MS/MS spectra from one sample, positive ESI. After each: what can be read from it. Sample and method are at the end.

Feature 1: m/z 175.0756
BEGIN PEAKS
[134.071, 6%]
[133.064, 100%] C9H9O+ loss of C2H2O
[131.049, 7%] C9H7O+ loss of C2H4O
[115.053, 15%]
[105.070, 56%] C8H9+ loss of C3H2O2
[105.046, 7%]
[103.054, 19%] C8H7+ loss of C3H4O2
[79.054, 13%] C6H7+ loss of C5H4O2
END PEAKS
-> Ion formula C11H11O2+; adduct and structure open. Eluted at 327 s.

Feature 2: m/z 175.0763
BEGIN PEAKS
[134.068, 10%]
[133.065, 100%] C9H9O+ loss of C2H2O
[131.049, 8%] C9H7O+ loss of C2H4O
[115.056, 15%]
[107.049, 8%] C7H7O+ loss of C4H4O
[106.073, 7%]
[105.070, 66%] C8H9+ loss of C3H2O2
[105.050, 7%]
[103.054, 10%] C8H7+ loss of C3H4O2
[79.054, 10%] C6H7+ loss of C5H4O2
END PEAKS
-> Ion formula C11H11O2+; adduct and structure open. Eluted at 332 s.
Chance of each structure for C11H12O3 [M+H-H2O]+: [4-[(1S)-1-hydroxyprop-2-enyl]phenyl] acetate, C=CC(O)c1ccc(OC(C)=O)cc1, p=0.18; other, p=0.82

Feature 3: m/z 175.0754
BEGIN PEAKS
[134.068, 9%]
[133.065, 100%] C9H9O+ loss of C2H2O
[131.048, 5%] C9H7O+ loss of C2H4O
[115.054, 12%] C9H7+ loss of C2H4O2
[106.074, 4%]
[105.070, 66%] C8H9+ loss of C3H2O2
[105.048, 6%]
[103.054, 13%] C8H7+ loss of C3H4O2
[79.054, 6%] C6H7+ loss of C5H4O2
END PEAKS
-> Ion formula C11H11O2+; adduct and structure open. Eluted at 333 s.

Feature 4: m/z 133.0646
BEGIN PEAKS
[133.064, 53%] C9H9O+ (precursor)
[131.049, 40%]
[115.054, 58%] C9H7+ loss of H2O
[107.049, 37%] C7H7O+ loss of C2H2
[105.070, 100%] C8H9+ loss of CO
[105.045, 65%]
[103.054, 73%] C8H7+ loss of CH2O
[95.049, 33%] C6H7O+ loss of C3H2
[79.054, 31%] C6H7+ loss of C3H2O
[77.039, 23%] C6H5+ loss of C3H4O
END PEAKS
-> Ion formula C9H9O+; adduct and structure open. Eluted at 335 s.
Chance of each structure for C9H8O [M+H]+: 2H-1-Benzopyran, C1=Cc2ccccc2OC1, p=0.17; 4-prop-2-ynylphenol, C#CCc1ccc(O)cc1, p=0.08; other, p=0.75

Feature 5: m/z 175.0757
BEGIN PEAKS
[134.068, 8%]
[133.064, 100%] C9H9O+ loss of C2H2O
[131.049, 7%] C9H7O+ loss of C2H4O
[115.054, 13%] C9H7+ loss of C2H4O2
[107.049, 5%] C7H7O+ loss of C4H4O
[106.073, 5%]
[105.070, 72%] C8H9+ loss of C3H2O2
[105.046, 7%]
[103.054, 14%] C8H7+ loss of C3H4O2
[79.054, 6%] C6H7+ loss of C5H4O2
END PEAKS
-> Ion formula C11H11O2+; adduct and structure open. Eluted at 335 s.

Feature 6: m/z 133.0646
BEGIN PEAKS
[133.064, 59%] C9H9O+ (precursor)
[131.049, 41%]
[115.054, 60%] C9H7+ loss of H2O
[107.049, 38%] C7H7O+ loss of C2H2
[105.070, 100%] C8H9+ loss of CO
[105.045, 55%]
[103.054, 72%] C8H7+ loss of CH2O
[95.049, 28%] C6H7O+ loss of C3H2
[79.054, 24%] C6H7+ loss of C3H2O
[77.038, 22%] C6H5+ loss of C3H4O
END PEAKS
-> Ion formula C9H9O+; adduct and structure open. Possibly an in-source product of scan 5. Eluted at 338 s.

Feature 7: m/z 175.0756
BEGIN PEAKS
[134.068, 8%]
[133.065, 100%] C9H9O+ loss of C2H2O
[131.049, 6%] C9H7O+ loss of C2H4O
[115.054, 13%] C9H7+ loss of C2H4O2
[107.049, 4%] C7H7O+ loss of C4H4O
[106.073, 4%]
[105.070, 67%] C8H9+ loss of C3H2O2
[105.046, 6%]
[103.054, 13%] C8H7+ loss of C3H4O2
[79.054, 6%] C6H7+ loss of C5H4O2
END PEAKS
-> Ion formula C11H11O2+; adduct and structure open. Eluted at 338 s.

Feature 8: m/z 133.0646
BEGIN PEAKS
[133.064, 59%] C9H9O+ (precursor)
[131.049, 41%]
[115.054, 63%] C9H7+ loss of H2O
[107.049, 41%] C7H7O+ loss of C2H2
[105.070, 100%] C8H9+ loss of CO
[105.045, 60%]
[103.054, 74%] C8H7+ loss of CH2O
[95.049, 33%] C6H7O+ loss of C3H2
[79.054, 33%] C6H7+ loss of C3H2O
[77.039, 25%] C6H5+ loss of C3H4O
END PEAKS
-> Ion formula C9H9O+; adduct and structure open. Eluted at 339 s.

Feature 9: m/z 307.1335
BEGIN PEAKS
[265.122, 46%] C18H17O2+ loss of C2H2O
[265.087, 18%]
[237.092, 26%] C16H13O2+ loss of C4H6O
[224.078, 16%]
[223.075, 100%] C15H11O2+ loss of C5H8O
[210.068, 16%]
[171.081, 8%]
[145.063, 9%]
[133.064, 49%] C9H9O+ loss of C11H10O2
[107.050, 16%] C7H7O+
END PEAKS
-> Ion formula C20H19O3+; adduct and structure open. Eluted at 343 s.

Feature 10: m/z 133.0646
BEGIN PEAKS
[133.065, 29%] C9H9O+ (precursor)
[131.049, 23%]
[115.054, 39%] C9H7+ loss of H2O
[107.049, 100%] C7H7O+ loss of C2H2
[105.070, 56%] C8H9+ loss of CO
[105.045, 60%]
[103.054, 43%] C8H7+ loss of CH2O
[95.049, 30%] C6H7O+ loss of C3H2
[79.054, 21%] C6H7+ loss of C3H2O
[77.039, 19%] C6H5+ loss of C3H4O
END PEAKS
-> Ion formula C9H9O+; adduct and structure open. Eluted at 351 s.
Chance of each structure for C9H8O [M+H]+: 2H-1-Benzopyran, C1=Cc2ccccc2OC1, p=0.17; 4-prop-2-ynylphenol, C#CCc1ccc(O)cc1, p=0.08; other, p=0.75

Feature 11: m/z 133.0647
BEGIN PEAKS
[133.065, 51%] C9H9O+ (precursor)
[131.049, 37%]
[115.054, 62%] C9H7+ loss of H2O
[107.049, 100%] C7H7O+ loss of C2H2
[105.070, 89%] C8H9+ loss of CO
[105.044, 76%]
[103.054, 71%] C8H7+ loss of CH2O
[95.049, 37%] C6H7O+ loss of C3H2
[79.054, 31%] C6H7+ loss of C3H2O
[77.039, 24%] C6H5+ loss of C3H4O
END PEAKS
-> Ion formula C9H9O+; adduct and structure open. Eluted at 352 s.
Chance of each structure for C9H8O [M+H]+: 2H-1-Benzopyran, C1=Cc2ccccc2OC1, p=0.17; 4-prop-2-ynylphenol, C#CCc1ccc(O)cc1, p=0.08; other, p=0.75

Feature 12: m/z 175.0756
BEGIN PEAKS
[134.068, 8%]
[133.065, 100%] C9H9O+ loss of C2H2O
[131.049, 6%] C9H7O+ loss of C2H4O
[115.054, 14%] C9H7+ loss of C2H4O2
[107.049, 15%] C7H7O+ loss of C4H4O
[106.073, 5%]
[105.069, 70%] C8H9+ loss of C3H2O2
[105.045, 7%]
[103.054, 13%] C8H7+ loss of C3H4O2
[79.054, 6%] C6H7+ loss of C5H4O2
END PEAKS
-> Ion formula C11H11O2+; adduct and structure open. Eluted at 352 s.

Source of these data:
Source given for the study: food metagenome
Instrument: maXis
Method: dilution 1x
Material: galangal
Study: GFOP - subsets - Qemistree
Tags: food, global foodomics
